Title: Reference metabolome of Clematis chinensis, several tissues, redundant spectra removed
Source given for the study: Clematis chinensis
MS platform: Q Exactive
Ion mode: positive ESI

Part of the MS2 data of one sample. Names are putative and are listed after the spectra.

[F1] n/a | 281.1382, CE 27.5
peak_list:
  - [281.1400, 8.0, "C15H21O5+ precursor"]
  - [149.0962, 6.0, "C10H13O+"]
  - [131.0855, 2.9]
  - [121.1014, 39.1, "C9H13+"]
  - [115.0392, 81.7, "C5H7O3+"]
  - [107.0858, 4.7, "C8H11+"]
  - [105.0701, 6.0, "C8H9+"]
  - [97.0288, 100.0, "C5H5O2+"]
  - [95.0497, 5.3, "C6H7O+"]
  - [93.0704, 51.3, "C7H9+"]
  - [91.0548, 11.3, "C7H7+"]
  - [81.0705, 5.4, "C6H9+"]
  - [79.0549, 12.6, "C6H7+"]
  - [69.0342, 84.7, "C4H5O+"]
[F2] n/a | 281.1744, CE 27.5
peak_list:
  - [281.1737, 35.8, "C16H25O4+ precursor"]
  - [171.1165, 27.4, "C13H15+"]
  - [147.1165, 40.0, "C11H15+"]
  - [119.0856, 30.9, "C9H11+"]
  - [105.0701, 54.5, "C8H9+"]
  - [95.0859, 39.7, "C7H11+"]
  - [95.0495, 34.4, "C6H7O+"]
  - [93.0703, 74.4, "C7H9+"]
  - [91.0546, 67.4, "C7H7+"]
  - [83.0497, 36.0, "C5H7O+"]
  - [81.0704, 69.9, "C6H9+"]
  - [79.0548, 100.0, "C6H7+"]
  - [67.0549, 82.4, "C5H7+"]
  - [55.0550, 32.6, "C4H7+"]
[F3] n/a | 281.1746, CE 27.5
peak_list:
  - [147.1168, 35.3, "C11H15+"]
  - [119.0859, 28.0, "C9H11+"]
  - [105.0702, 56.9, "C8H9+"]
  - [98.9757, 28.7]
  - [95.0860, 37.1, "C7H11+"]
  - [95.0497, 30.9, "C6H7O+"]
  - [93.0704, 64.3, "C7H9+"]
  - [91.0547, 68.8, "C7H7+"]
  - [83.0497, 33.4, "C5H7O+"]
  - [81.0705, 67.9, "C6H9+"]
  - [79.0549, 100.0, "C6H7+"]
  - [67.0550, 85.8, "C5H7+"]
  - [57.0343, 27.4, "C3H5O+"]
  - [55.0551, 36.0, "C4H7+"]
[F4] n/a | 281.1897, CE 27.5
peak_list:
  - [281.1899, 100.0, "C20H25O+ precursor"]
  - [263.1791, 16.4, "C20H23+ loss of H2O"]
  - [171.1164, 14.7, "C13H15+"]
  - [161.0959, 15.2, "C11H13O+"]
  - [143.0854, 16.9, "C11H11+"]
  - [133.1011, 15.7, "C10H13+"]
  - [119.0855, 30.6, "C9H11+"]
  - [105.0701, 31.2, "C8H9+"]
  - [95.0859, 16.8, "C7H11+"]
  - [93.0703, 15.7, "C7H9+"]
  - [91.0546, 19.0, "C7H7+"]
  - [81.0704, 17.9, "C6H9+"]
  - [79.0548, 18.2, "C6H7+"]
  - [67.0549, 16.4, "C5H7+"]
[F5] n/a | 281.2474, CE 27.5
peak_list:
  - [245.2265, 41.0, "C18H29+ loss of 2 H2O"]
  - [111.1172, 30.2, "C8H15+"]
  - [109.1015, 37.1, "C8H13+"]
  - [107.0859, 27.9, "C8H11+"]
  - [105.0704, 24.9, "C8H9+"]
  - [97.1017, 56.5, "C7H13+"]
  - [95.0860, 62.9, "C7H11+"]
  - [93.0704, 30.3, "C7H9+"]
  - [83.0862, 71.4, "C6H11+"]
  - [81.0705, 76.6, "C6H9+"]
  - [69.0706, 100.0, "C5H9+"]
  - [67.0550, 49.4, "C5H7+"]
  - [57.0707, 30.9, "C4H9+"]
  - [55.0551, 57.2, "C4H7+"]
[F6] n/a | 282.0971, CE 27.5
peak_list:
  - [265.0706, 83.4, "C13H13O6+ loss of NH3"]
  - [250.1433, 44.7]
  - [247.0601, 74.4, "C13H11O5+ loss of H2O + NH3"]
  - [219.0650, 82.1, "C12H11O4+ loss of CH5NO2"]
  - [201.0547, 70.6, "C12H9O3+ loss of CH7NO3"]
  - [173.0595, 100.0, "C11H9O2+"]
  - [149.0234, 45.4, "C8H5O3+"]
  - [145.0648, 57.2, "C10H9O+"]
  - [121.0287, 52.5, "C7H5O2+"]
  - [119.0495, 87.6, "C8H7O+"]
  - [117.0700, 52.1, "C9H9+"]
  - [98.9757, 44.5]
  - [91.0546, 40.8, "C7H7+"]
  - [55.0186, 28.4, "C3H3O+"]
[F7] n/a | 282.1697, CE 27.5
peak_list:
  - [282.1694, 9.5, "C15H24NO4+ precursor"]
  - [264.1588, 1.9]
  - [232.1329, 3.8]
  - [206.1173, 7.9, "C12H16NO2+ loss of C3H8O2"]
  - [135.0439, 23.1, "C8H7O2+"]
  - [113.0963, 33.1, "C7H13O+"]
  - [107.0494, 14.5, "C7H7O+"]
  - [98.9755, 2.6]
  - [98.0968, 100.0, "C6H12N+"]
  - [81.0704, 6.8, "C6H9+"]
  - [79.0548, 24.6, "C6H7+"]
  - [72.0814, 62.5, "C4H10N+"]
  - [71.0498, 61.1, "C4H7O+"]
  - [56.0503, 28.6, "C3H6N+"]
[F8] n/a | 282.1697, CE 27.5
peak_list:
  - [282.1700, 100.0, "C15H24NO4+ precursor"]
  - [264.1592, 9.4, "C15H22NO3+ loss of H2O"]
  - [250.1435, 25.5, "C14H20NO3+ loss of CH4O"]
  - [232.1329, 7.9, "C14H18NO2+ loss of CH6O2"]
  - [188.1066, 10.7, "C12H14NO+ loss of C3H10O3"]
  - [159.1167, 8.0, "C12H15+"]
  - [145.0646, 7.7, "C10H9O+"]
  - [134.0600, 8.0, "C8H8NO+"]
  - [131.0855, 7.9, "C10H11+"]
  - [129.0698, 11.1, "C10H9+"]
  - [117.0700, 9.3, "C9H9+"]
  - [113.0963, 12.4, "C7H13O+"]
  - [106.0655, 7.8, "C7H8N+"]
  - [71.0498, 12.6, "C4H7O+"]
[F9] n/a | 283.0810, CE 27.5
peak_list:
  - [237.0755, 16.2, "C12H13O5+ loss of CH2O2"]
  - [209.0442, 10.8, "C10H9O5+ loss of C3H6O2"]
  - [170.0573, 100.0, "C8H10O4+•"]
  - [169.0495, 10.0, "C8H9O4+"]
  - [155.0337, 26.1, "C7H7O4+"]
  - [151.0627, 23.2]
  - [140.0465, 12.8, "C7H8O3+•"]
  - [139.0389, 17.9, "C7H7O3+"]
  - [134.0361, 9.6]
  - [127.0391, 18.0, "C6H7O3+"]
  - [121.0286, 51.5, "C7H5O2+"]
  - [111.0443, 11.1, "C6H7O2+"]
  - [109.0286, 11.4, "C6H5O2+"]
  - [85.0289, 8.8, "C4H5O2+"]
[F10] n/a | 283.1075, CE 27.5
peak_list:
  - [283.1068, 20.6, "C16H15N2O3+ precursor"]
  - [220.0753, 5.7, "C15H10NO+ loss of CH5NO2"]
  - [170.0573, 6.6]
  - [151.0627, 100.0, "C8H9NO2+•"]
  - [134.0363, 39.3, "C8H6O2+•"]
  - [133.0522, 11.2, "C8H7NO+•"]
  - [123.0680, 14.3, "C7H9NO+•"]
  - [122.0965, 7.4]
  - [122.0601, 14.2, "C7H8NO+"]
  - [121.0286, 27.4, "C7H5O2+"]
  - [108.0573, 6.7]
  - [106.0417, 27.3, "C7H6O+•"]
  - [79.0548, 8.9, "C6H7+"]
  - [78.0470, 6.5]
[F11] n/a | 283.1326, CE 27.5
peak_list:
  - [283.1318, 16.2, "C18H19O3+ precursor"]
  - [195.0801, 4.8, "C14H11O+ loss of C4H8O2"]
  - [189.0542, 3.3]
  - [176.0423, 2.5]
  - [175.0387, 100.0, "C10H7O3+"]
  - [147.0438, 21.3, "C9H7O2+"]
  - [121.1012, 2.2]
  - [119.0492, 5.2, "C8H7O+"]
  - [109.1014, 12.0, "C8H13+"]
  - [107.0859, 1.5]
  - [95.0859, 3.2]
  - [91.0547, 11.6, "C7H7+"]
  - [81.0705, 1.5]
  - [67.0549, 2.5]
[F12] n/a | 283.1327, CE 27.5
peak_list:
  - [283.1322, 15.9, "C18H19O3+ precursor"]
  - [189.0545, 3.3]
  - [176.0423, 2.3]
  - [175.0387, 100.0, "C10H7O3+"]
  - [147.0438, 20.9, "C9H7O2+"]
  - [121.1014, 1.8]
  - [119.0492, 5.0, "C8H7O+"]
  - [109.1014, 11.2, "C8H13+"]
  - [107.0857, 1.5]
  - [95.0860, 3.1]
  - [93.0705, 1.0]
  - [91.0547, 10.3, "C7H7+"]
  - [81.0705, 1.0]
  - [67.0549, 1.9]
[F13] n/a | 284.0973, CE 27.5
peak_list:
  - [231.0492, 22.4, "C9H11O7+ loss of 2 H2O + NH3"]
  - [159.0287, 28.3, "C6H7O5+"]
  - [145.0494, 63.1, "C6H9O4+"]
  - [127.0389, 90.4, "C6H7O3+"]
  - [109.0286, 28.1, "C6H5O2+"]
  - [108.0448, 9.7]
  - [105.0186, 51.7, "C3H5O4+"]
  - [99.0445, 16.6, "C5H7O2+"]
  - [97.0287, 59.3, "C5H5O2+"]
  - [87.0081, 39.5, "C3H3O3+"]
  - [85.0289, 100.0, "C4H5O2+"]
  - [81.0341, 34.4, "C5H5O+"]
  - [73.0290, 9.4, "C3H5O2+"]
  - [69.0342, 38.9, "C4H5O+"]
[F14] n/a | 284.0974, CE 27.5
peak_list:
  - [253.0852, 19.4]
  - [231.0502, 33.0, "C9H11O7+ loss of 2 H2O + NH3"]
  - [159.0288, 24.8, "C6H7O5+"]
  - [145.0492, 82.8, "C6H9O4+"]
  - [127.0390, 100.0, "C6H7O3+"]
  - [109.0289, 33.2, "C6H5O2+"]
  - [105.0185, 59.4, "C3H5O4+"]
  - [99.0443, 22.7, "C5H7O2+"]
  - [98.9757, 27.3]
  - [97.0289, 71.0, "C5H5O2+"]
  - [87.0082, 40.4, "C3H3O3+"]
  - [85.0290, 90.0, "C4H5O2+"]
  - [81.0341, 35.5, "C5H5O+"]
  - [69.0343, 46.3, "C4H5O+"]
[F15] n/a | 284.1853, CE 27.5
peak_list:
  - [284.1850, 100.0, "C15H26NO4+ precursor"]
  - [194.1533, 1.4]
  - [141.1100, 1.1]
  - [140.1067, 58.1, "C8H14NO+"]
  - [123.1045, 13.2]
  - [122.0964, 92.9, "C8H12N+"]
  - [120.0809, 2.5]
  - [110.0966, 11.0, "C7H12N+"]
  - [107.0731, 1.8]
  - [105.0700, 1.3]
  - [94.0654, 10.6, "C6H8N+"]
  - [80.0500, 5.8, "C5H6N+"]
  - [70.0658, 17.2, "C4H8N+"]
  - [53.0393, 1.3]
[F16] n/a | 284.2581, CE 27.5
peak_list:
  - [284.2580, 100.0, "C17H34NO2+ precursor"]
  - [266.2476, 12.6, "C17H32NO+ loss of H2O"]
  - [252.0632, 4.8]
  - [193.1222, 4.8]
  - [107.0858, 3.9, "C8H11+"]
  - [95.0859, 7.3, "C7H11+"]
  - [93.0703, 7.2, "C7H9+"]
  - [91.0547, 4.5, "C7H7+"]
  - [81.0704, 13.1, "C6H9+"]
  - [81.0340, 7.7, "C5H5O+"]
  - [79.0548, 7.2, "C6H7+"]
  - [74.0607, 5.2, "C3H8NO+"]
  - [67.0549, 14.4, "C5H7+"]
  - [55.0550, 5.0, "C4H7+"]
[F17] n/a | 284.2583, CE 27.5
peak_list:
  - [284.2582, 15.4, "C17H34NO2+ precursor"]
  - [266.2476, 100.0, "C17H32NO+ loss of H2O"]
  - [248.2371, 12.2, "C17H30N+ loss of 2 H2O"]
  - [119.0857, 3.6]
  - [107.0857, 3.6]
  - [105.0701, 3.5]
  - [95.0860, 11.1, "C7H11+"]
  - [93.0704, 8.8, "C7H9+"]
  - [91.0547, 5.4, "C7H7+"]
  - [81.0705, 9.3, "C6H9+"]
  - [79.0548, 8.3, "C6H7+"]
  - [67.0550, 9.2, "C5H7+"]
  - [58.0653, 4.4, "C3H8N+"]
  - [55.0545, 3.8]
[F18] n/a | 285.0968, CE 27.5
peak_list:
  - [285.0925, 6.5]
  - [253.1546, 7.0]
  - [207.1492, 4.5]
  - [189.1385, 9.9]
  - [185.0419, 5.0]
  - [163.0389, 100.0, "C9H7O3+"]
  - [145.0284, 13.7, "C9H5O2+"]
  - [135.0440, 24.0, "C8H7O2+"]
  - [123.0440, 5.0, "C7H7O2+"]
  - [117.0338, 9.5, "C8H5O+"]
  - [98.9846, 4.0]
  - [89.0391, 12.5, "C7H5+"]
  - [86.0970, 4.3]
  - [72.0814, 6.6]
[F19] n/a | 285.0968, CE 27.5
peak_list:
  - [285.0925, 6.5]
  - [253.1546, 7.0]
  - [207.1492, 4.5]
  - [189.1385, 9.9]
  - [185.0419, 5.0]
  - [163.0389, 100.0, "C9H7O3+"]
  - [145.0284, 13.7, "C9H5O2+"]
  - [135.0440, 24.0, "C8H7O2+"]
  - [123.0440, 5.0, "C7H7O2+"]
  - [117.0338, 9.5, "C8H5O+"]
  - [98.9846, 4.0]
  - [89.0391, 12.5, "C7H5+"]
  - [86.0970, 4.3]
  - [72.0814, 6.6]
[F20] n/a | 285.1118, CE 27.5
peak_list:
  - [285.1115, 7.8, "C17H17O4+ precursor"]
  - [219.0648, 1.3]
  - [206.0531, 2.2]
  - [205.0493, 100.0, "C11H9O4+ loss of C6H8"]
  - [190.0258, 21.8, "C10H6O4+•"]
  - [177.0544, 2.9]
  - [162.0309, 14.1, "C9H6O3+•"]
  - [149.0596, 3.2]
  - [134.0361, 1.7]
  - [131.0491, 2.3]
  - [121.0649, 6.3, "C8H9O+"]
  - [93.0703, 1.9]
  - [91.0546, 2.0]
  - [83.0134, 1.4]

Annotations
F1 (281.1382): The ion is C15H21O5+. Estimated probability 0.99.
F2 (281.1744): The ion is C16H25O4+. Estimated probability 1.00.
F3 (281.1746): The ion is C16H25O4+.
F4 (281.1897): The ion is C20H25O+.
F5 (281.2474): The ion is C18H33O2+. Likely class: Fatty Acyls. Estimated probability 1.00.
F6 (282.0971): The ion is C13H16NO6+.
F7 (282.1697): C15H24NO4+; most likely C15H23NO4 as [M+H]+. No structure assigned. Estimated probability 0.85.
F8 (282.1697): The ion is C15H24NO4+. Estimated probability 1.00.
F9 (283.0810): C13H15O7+; most likely C13H14O7 as [M+H]+. No structure assigned.
F10 (283.1075): C16H15N2O3+; most likely C16H14N2O3 as [M+H]+. No structure assigned. Estimated probability 0.72.
F11 (283.1326): The ion is C18H19O3+. Likely class: Coumarins and derivatives. Estimated probability 0.99.
F12 (283.1327): The ion is C18H19O3+. Likely class: Coumarins and derivatives. Estimated probability 0.99.
F13 (284.0973): C9H18NO9+; most likely C9H14O9 as [M+NH4]+. No structure assigned. Estimated probability 0.97.
Ranked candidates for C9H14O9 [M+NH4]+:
- O=C(O)CC(=O)OCC1OC(O)C(O)C(O)C1O: 0.38
- something else: 0.62
F14 (284.0974): C9H18NO9+; most likely C9H14O9 as [M+NH4]+. No structure assigned. Estimated probability 0.96.
Ranked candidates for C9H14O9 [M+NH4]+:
- O=C(O)CC(=O)OCC1OC(O)C(O)C(O)C1O: 0.38
- something else: 0.62
F15 (284.1853): The ion is C15H26NO4+. Likely class: Pyrrolizines. Estimated probability 1.00.
F16 (284.2581): C17H34NO2+; most likely C17H33NO2 as [M+H]+. No structure assigned. Estimated probability 0.91.
F17 (284.2583): C17H34NO2+; most likely C17H33NO2 as [M+H]+. No structure assigned. Estimated probability 0.97.
F18 (285.0968): C13H17O7+; most likely C13H16O7 as [M+H]+. No structure assigned. Likely class: Cinnamic acids and derivatives. Estimated probability 0.99.
Ranked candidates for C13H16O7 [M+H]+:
- O=C(C=Cc1ccc(O)c(O)c1)OCC(O)C(O)CO (in silico): 0.12
- something else: 0.88
F19 (285.0968): C13H17O7+; most likely C13H16O7 as [M+H]+. No structure assigned. Likely class: Cinnamic acids and derivatives. Estimated probability 0.99.
Ranked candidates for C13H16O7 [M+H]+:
- O=C(C=Cc1ccc(O)c(O)c1)OCC(O)C(O)CO (in silico): 0.12
- something else: 0.88
F20 (285.1118): The ion is C17H17O4+. Likely class: Coumarins and derivatives.
